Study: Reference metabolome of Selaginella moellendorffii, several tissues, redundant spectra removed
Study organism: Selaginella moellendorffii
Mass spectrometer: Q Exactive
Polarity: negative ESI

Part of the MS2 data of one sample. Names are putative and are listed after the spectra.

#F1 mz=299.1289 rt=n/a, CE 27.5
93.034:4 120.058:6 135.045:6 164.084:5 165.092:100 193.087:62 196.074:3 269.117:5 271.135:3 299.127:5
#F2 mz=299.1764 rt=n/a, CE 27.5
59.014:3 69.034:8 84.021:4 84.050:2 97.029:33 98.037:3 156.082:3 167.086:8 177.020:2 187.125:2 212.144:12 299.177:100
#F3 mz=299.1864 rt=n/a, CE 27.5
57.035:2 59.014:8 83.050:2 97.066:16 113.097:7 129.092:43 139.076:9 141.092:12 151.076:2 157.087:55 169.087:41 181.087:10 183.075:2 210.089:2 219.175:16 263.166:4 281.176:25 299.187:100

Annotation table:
F1 (299.1289): Ion C18H19O4-, likely [M-H]- of C18H20O4; structure open. Estimated probability 0.96.
Peak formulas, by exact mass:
135.045 = C8H7O2-
165.092 = C10H13O2-
193.087 = C11H13O3-
299.127 = C18H19O4- precursor
F2 (299.1764): Ion C18H23N2O2-, likely [M-H]- of C18H24N2O2; structure open. Estimated probability 0.86.
Peak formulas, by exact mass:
59.014 = C2H3O2-
69.034 = C4H5O-
97.029 = C5H5O2-
156.082 = C11H10N-
167.086 = C13H11-
187.125 = C12H15N2-
212.144 = C15H18N- (loss of C3H5NO2)
299.177 = C18H23N2O2- precursor
F3 (299.1864): Ion C16H27O5-, likely [M-H]- of C16H28O5; structure open. Class: Fatty Acyls. Estimated probability 1.00.
Peak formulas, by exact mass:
59.014 = C2H3O2-
97.066 = C6H9O-
113.097 = C7H13O-
129.092 = C7H13O2-
139.076 = C8H11O2-
141.092 = C8H13O2-
157.087 = C8H13O3-
169.087 = C9H13O3-
181.087 = C10H13O3-
263.166 = C16H23O3- (loss of 2 H2O)
281.176 = C16H25O4- (loss of H2O)
299.187 = C16H27O5- precursor
